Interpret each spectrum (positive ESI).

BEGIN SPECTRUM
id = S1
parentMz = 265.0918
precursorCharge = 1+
• (55.018, 20) C3H3O+
• (57.034, 44) C3H5O+
• (61.028, 7) C2H5O2+
• (69.033, 78) C4H5O+
• (71.013, 19) C3H3O2+
• (73.028, 100) C3H5O2+
• (74.060, 4)
• (81.033, 6) C5H5O+
• (85.028, 90) C4H5O2+
• (87.044, 24) C4H7O2+
• (97.028, 93) C5H5O2+
• (99.044, 5) C5H7O2+
• (103.039, 6) C4H7O3+
• (115.039, 98) C5H7O3+
• (120.065, 7)
• (127.039, 37) C6H7O3+
• (132.065, 29)
• (133.049, 47) C5H9O4+
• (139.039, 17) C7H7O3+
• (144.029, 5)
• (146.081, 13)
• (157.049, 14) C7H9O4+
• (158.996, 6)
• (170.034, 5)
• (177.091, 20)
• (202.016, 8)
• (202.071, 15)
• (211.060, 4) C10H11O5+ loss of 3 H2O
• (218.103, 4)
• (220.081, 14)
• (229.071, 5) C10H13O6+ loss of 2 H2O
END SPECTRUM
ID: The ion is C10H17O8+. Confidence 1.00. Observed at 1.3 min.

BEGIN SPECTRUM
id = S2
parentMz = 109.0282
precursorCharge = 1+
• (53.039, 13) C4H5+ loss of C2O2
• (67.054, 6)
• (72.937, 8)
• (81.033, 100) C5H5O+ loss of CO
• (82.065, 5)
• (109.028, 7) C6H5O2+ precursor
END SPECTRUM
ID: The ion is C6H5O2+. Possibly formed in the source. Confidence 1.00. Observed at 1.3 min.

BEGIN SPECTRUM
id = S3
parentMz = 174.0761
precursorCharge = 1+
• (60.044, 5)
• (69.033, 5)
• (70.065, 7) C4H8N+
• (72.081, 10) C4H10N+
• (82.065, 6)
• (84.044, 9) C4H6NO+ loss of C3H6O3
• (86.060, 13) C4H8NO+ loss of C3H4O3
• (97.028, 8)
• (114.055, 100) C5H8NO2+ loss of C2H4O2
• (128.070, 33) C6H10NO2+ loss of CH2O2
• (128.107, 8)
• (174.076, 63) C7H12NO4+ precursor
END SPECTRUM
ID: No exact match. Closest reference: N-acetyl-dl-glutamic acid, CC(=O)NC(CCC(=O)O)C(=O)O ([M+H]+ 190.0710), shifted by -15.9949 (-O). Likely C7H11NO4, observed as [M+H]+. The scaffold is a hypothesis. Observed at 1.4 min.

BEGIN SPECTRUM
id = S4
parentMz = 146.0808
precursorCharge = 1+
• (82.065, 14) C5H8N+ loss of CH2O2 + H2O
• (100.076, 100) C5H10NO+ loss of CH2O2
• (146.081, 99) C6H12NO3+ precursor
END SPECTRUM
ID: Ion C6H12NO3+, likely [M+H]+ of C6H11NO3; structure open. Class: Carboxylic acids and derivatives. Confidence 0.99. Observed at 1.4 min.
Chance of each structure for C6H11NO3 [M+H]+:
CN1CC(O)CC1C(=O)O, p=28%
O=C(O)C1CCC(O)CN1, p=9%
not listed, p=63%

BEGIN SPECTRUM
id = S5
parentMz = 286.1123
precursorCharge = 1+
• (57.034, 63) C3H5O+
• (75.044, 54) C3H7O2+
• (85.028, 10) C4H5O2+
• (93.054, 51) C3H9O3+
• (95.012, 8) C5H3O2+
• (141.018, 100) C6H5O4+
• (141.113, 13)
• (159.028, 13) C6H7O5+
• (186.076, 8) C8H12NO4+
END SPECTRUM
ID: Ion C9H20NO9+, likely [M+NH4]+ of C9H16O9; structure open. Confidence 0.93. Observed at 1.4 min.

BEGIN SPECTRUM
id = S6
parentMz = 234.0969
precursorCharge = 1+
• (72.081, 10) C4H10N+
• (86.096, 6) C5H12N+
• (88.039, 3) C3H6NO2+
• (100.112, 12) C6H14N+
• (100.118, 2)
• (111.044, 7) C6H7O2+
• (144.065, 11) C6H10NO3+ loss of C3H6O3
• (155.070, 10) C8H11O3+ loss of CH5NO3
• (170.081, 3) C8H12NO3+ loss of CH2O2 + H2O
• (173.081, 14) C8H13O4+ loss of CH3NO2
• (188.091, 42) C8H14NO4+ loss of CH2O2
• (198.075, 14) C9H12NO4+ loss of 2 H2O
• (216.086, 7) C9H14NO5+ loss of H2O
• (217.107, 37)
• (219.071, 2)
• (234.097, 100) C9H16NO6+ precursor
END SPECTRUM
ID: The ion is C9H16NO6+. Confidence 0.97. Observed at 1.4 min.
Chance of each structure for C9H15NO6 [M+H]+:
CC(O)C(C(=O)O)N1CC(O)CC1C(=O)O (in silico), p=6%
2-[[(1S)-1-carboxyethyl]amino]hexanedioic acid, CC(NC(CCCC(=O)O)C(=O)O)C(=O)O, p=4%
not listed, p=90%

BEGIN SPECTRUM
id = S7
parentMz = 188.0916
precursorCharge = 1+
• (82.065, 13) C5H8N+
• (84.044, 9) C4H6NO+
• (86.096, 20) C5H12N+
• (100.075, 5) C5H10NO+ loss of C3H4O3
• (124.075, 5) C7H10NO+ loss of CH2O2 + H2O
• (128.070, 100) C6H10NO2+ loss of C2H4O2
• (129.074, 4)
• (142.086, 52) C7H12NO2+ loss of CH2O2
• (146.081, 9) C6H12NO3+ loss of C2H2O
• (173.083, 5)
• (188.092, 61) C8H14NO4+ precursor
END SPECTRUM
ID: The ion is C8H14NO4+. Class: Carboxylic acids and derivatives. Confidence 1.00. Observed at 1.4 min.

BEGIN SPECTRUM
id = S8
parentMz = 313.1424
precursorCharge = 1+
• (69.033, 4) C4H5O+
• (71.049, 5) C4H7O+
• (81.033, 6) C5H5O+
• (85.028, 12) C4H5O2+
• (91.054, 100) C7H7+
• (97.028, 8) C5H5O2+
• (149.023, 46) C8H5O3+
• (168.063, 8)
• (266.077, 8)
END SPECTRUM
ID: Benzyl butyl phthalate, CCCCOC(=O)c1ccccc1C(=O)OCc1ccccc1 or a close isomer (C19H20O4, [M+H]+). Class: Benzene and substituted derivatives. Confidence 0.93. Observed at 1.4 min.
Chance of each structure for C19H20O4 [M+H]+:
Benzyl butyl phthalate, CCCCOC(=O)c1ccccc1C(=O)OCc1ccccc1, p=93%
not listed, p=7%

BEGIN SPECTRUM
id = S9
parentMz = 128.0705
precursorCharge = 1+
• (55.055, 23) C4H7+ loss of C2H3NO2
• (69.034, 19) C4H5O+ loss of C2H5NO
• (69.070, 7) C5H9+ loss of CHNO2
• (71.049, 11) C4H7O+ loss of C2H3NO
• (81.033, 19) C5H5O+ loss of CH5NO
• (81.070, 6)
• (82.065, 76) C5H8N+ loss of CH2O2
• (83.049, 14) C5H7O+ loss of CH3NO
• (83.060, 6)
• (83.086, 15)
• (85.028, 6) C4H5O2+ loss of C2H5N
• (100.075, 17) C5H10NO+ loss of CO
• (109.028, 7)
• (128.070, 100) C6H10NO2+ precursor
END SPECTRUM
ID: The ion is C6H10NO2+. Confidence 1.00. Observed at 1.4 min.

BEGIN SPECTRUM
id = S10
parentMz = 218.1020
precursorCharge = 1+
• (72.080, 3) C4H10N+
• (83.049, 7) C5H7O+
• (84.044, 3) C4H6NO+
• (86.096, 3) C5H12N+
• (101.060, 3) C5H9O2+
• (111.044, 11) C6H7O2+
• (126.091, 4) C7H12NO+ loss of C2H4O4
• (128.070, 9) C6H10NO2+ loss of C3H6O3
• (144.065, 16) C6H10NO3+ loss of C3H6O2
• (154.086, 24) C8H12NO2+ loss of CH2O2 + H2O
• (155.070, 21) C8H11O3+ loss of CH5NO2
• (156.073, 3)
• (172.097, 56) C8H14NO3+ loss of CH2O2
• (173.081, 19) C8H13O4+ loss of CH3NO
• (174.084, 3)
• (182.081, 5) C9H12NO3+ loss of 2 H2O
• (199.071, 3)
• (200.091, 6) C9H14NO4+ loss of H2O
• (218.102, 100) C9H16NO5+ precursor
END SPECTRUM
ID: Ion C9H16NO5+, likely [M+H]+ of C9H15NO5; structure open. Class: Carboxylic acids and derivatives. Confidence 0.92. Observed at 1.4 min.

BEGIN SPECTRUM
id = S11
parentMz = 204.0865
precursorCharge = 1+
• (69.033, 3)
• (70.065, 6) C4H8N+
• (103.039, 3)
• (114.055, 13) C5H8NO2+ loss of C3H6O3
• (126.055, 2)
• (138.055, 5)
• (140.070, 2) C7H10NO2+ loss of CH2O2 + H2O
• (144.065, 34) C6H10NO3+ loss of C2H4O2
• (145.929, 2)
• (149.023, 4)
• (158.081, 43) C7H12NO3+ loss of CH2O2
• (159.085, 2)
• (163.940, 2)
• (186.076, 3) C8H12NO4+ loss of H2O
• (204.086, 100) C8H14NO5+ precursor
END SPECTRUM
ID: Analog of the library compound (CC(NC(CC(=O)O)C(=O)O)C(=O)O); mass difference -1.9793, +CH2 -O. So [M+H]+ of C8H13NO5. Treat the relationship as a lead only. Observed at 1.5 min.

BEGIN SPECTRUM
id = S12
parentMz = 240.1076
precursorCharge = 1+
• (61.029, 10) C2H5O2+
• (69.033, 100) C4H5O+
• (71.049, 6) C4H7O+
• (81.033, 90) C5H5O+
• (83.049, 18) C5H7O+
• (85.028, 6) C4H5O2+
• (87.044, 9) C4H7O2+
• (95.049, 17) C6H7O+
• (97.028, 15) C5H5O2+
• (99.044, 38) C5H7O2+
• (103.039, 9) C4H7O3+
• (105.033, 11) C7H5O+
• (113.060, 5) C6H9O2+
• (115.039, 16) C5H7O3+
• (123.044, 61) C7H7O2+
• (127.039, 8) C6H7O3+
• (133.049, 5) C5H9O4+
• (141.054, 69) C7H9O3+ loss of CH9NO4
• (145.050, 7) C6H9O4+ loss of C2H9NO3
• (159.065, 46) C7H11O4+ loss of CH7NO3
• (163.075, 6)
• (169.050, 11) C8H9O4+ loss of H9NO3
• (177.076, 13) C7H13O5+ loss of CH5NO2
• (187.060, 5) C8H11O5+ loss of 2 H2O + NH3
END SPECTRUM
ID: Ion C8H18NO7+, likely [M+NH4]+ of C8H14O7; structure open. Confidence 0.98. Observed at 1.5 min.

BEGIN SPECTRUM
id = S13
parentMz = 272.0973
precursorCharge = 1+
• (54.021, 4)
• (54.937, 5)
• (69.033, 32) C4H5O+
• (81.033, 26) C5H5O+
• (85.028, 51) C4H5O2+
• (97.028, 78) C5H5O2+
• (99.044, 29) C5H7O2+
• (101.023, 7) C4H5O3+
• (109.028, 42) C6H5O2+
• (113.023, 9) C5H5O3+
• (120.001, 7)
• (125.023, 28) C6H5O3+
• (127.039, 73) C6H7O3+
• (137.023, 12) C7H5O3+
• (139.039, 6) C7H7O3+
• (145.050, 24) C6H9O4+
• (153.018, 92) C7H5O4+
• (155.033, 100) C7H7O4+
• (165.018, 39)
• (173.044, 92) C7H9O5+ loss of CH9NO4
• (176.861, 7)
• (191.055, 10) C7H11O6+ loss of CH7NO3
• (201.039, 81) C8H9O6+ loss of H9NO3
• (219.050, 12) C8H11O7+ loss of 2 H2O + NH3
• (233.957, 6)
• (237.061, 35) C8H13O8+ loss of H2O + NH3
END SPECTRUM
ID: Ion C8H18NO9+, likely [M+NH4]+ of C8H14O9; structure open. Confidence 1.00. Observed at 1.5 min.

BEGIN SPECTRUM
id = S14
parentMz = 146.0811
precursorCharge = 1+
• (82.065, 13) C5H8N+ loss of CH2O2 + H2O
• (100.076, 89) C5H10NO+ loss of CH2O2
• (101.079, 4)
• (146.081, 100) C6H12NO3+ precursor
END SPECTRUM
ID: Ion C6H12NO3+, likely [M+H]+ of C6H11NO3; structure open. Class: Carboxylic acids and derivatives. Confidence 0.99. Observed at 1.5 min.
Chance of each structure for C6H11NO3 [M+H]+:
CN1CC(O)CC1C(=O)O, p=28%
O=C(O)C1CCC(O)CN1, p=9%
not listed, p=63%

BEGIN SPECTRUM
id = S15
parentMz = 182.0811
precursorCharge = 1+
• (91.054, 4) C7H7+ loss of C2H5NO3
• (95.049, 5) C6H7O+ loss of C3H5NO2
• (97.969, 4)
• (113.964, 15)
• (119.049, 21) C8H7O+ loss of CH5NO2
• (123.044, 34) C7H7O2+ loss of C2H5NO
• (136.076, 100) C8H10NO+ loss of CH2O2
• (137.079, 6)
• (141.958, 5)
• (147.044, 22) C9H7O2+ loss of H2O + NH3
• (154.086, 4)
• (165.054, 37) C9H9O3+ loss of NH3
• (182.081, 13) C9H12NO3+ precursor
END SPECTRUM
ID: Putatively Tyrosine (C9H11NO3, [M+H]+): NC(Cc1ccc(O)cc1)C(=O)O. Class: Carboxylic acids and derivatives. Observed at 1.7 min.

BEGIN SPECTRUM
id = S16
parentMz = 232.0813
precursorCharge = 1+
• (55.054, 5) C4H7+
• (69.070, 5) C5H9+
• (70.065, 6) C4H8N+
• (72.081, 100) C4H10N+
• (73.084, 5)
• (74.060, 12) C3H8NO+
• (86.096, 97) C5H12N+
• (87.100, 5)
• (113.060, 5) C6H9O2+
• (119.049, 5) C8H7O+
• (132.102, 10) C6H14NO2+ loss of C3O4
• (137.060, 39) C8H9O2+ loss of CH5NO4
• (144.066, 10) C6H10NO3+ loss of C3H4O3
• (144.958, 4)
• (147.044, 27)
• (172.061, 16) C7H10NO4+ loss of C2H4O2
• (172.976, 6)
• (179.070, 17)
• (186.076, 29) C8H12NO4+ loss of CH2O2
• (190.987, 14)
• (195.041, 4)
• (214.071, 7) C9H12NO5+ loss of H2O
• (215.089, 5)
• (232.080, 42) C9H14NO6+ precursor
END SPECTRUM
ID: Ion C9H14NO6+, likely [M+H]+ of C9H13NO6; structure open. Class: Carboxylic acids and derivatives. Confidence 0.84. Observed at 1.7 min.

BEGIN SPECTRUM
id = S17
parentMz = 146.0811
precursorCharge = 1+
• (68.997, 8) C3HO2+ loss of C3H11NO
• (82.065, 15) C5H8N+ loss of CH2O2 + H2O
• (100.075, 96) C5H10NO+ loss of CH2O2
• (100.112, 5)
• (101.079, 4)
• (111.008, 5)
• (129.018, 9)
• (146.081, 100) C6H12NO3+ precursor
END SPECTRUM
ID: The ion is C6H12NO3+. Class: Carboxylic acids and derivatives. Confidence 1.00. Observed at 1.7 min.

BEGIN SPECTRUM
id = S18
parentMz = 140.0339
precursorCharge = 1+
• (94.029, 10) C5H4NO+ loss of CH2O2
• (112.039, 63) C5H6NO2+ loss of CO
• (113.042, 3)
• (122.023, 52) C6H4NO2+ loss of H2O
• (123.027, 3)
• (140.034, 100) C6H6NO3+ precursor
END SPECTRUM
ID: The ion is C6H6NO3+. Confidence 1.00. Observed at 1.8 min.

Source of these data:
Listed for the study as a whole: Aspergillaceae sp., Meruliaceae sp.
Instrument: Q Exactive Plus
Extract: 50/50 methanol/water
Material: unwetted wood shavings
Project: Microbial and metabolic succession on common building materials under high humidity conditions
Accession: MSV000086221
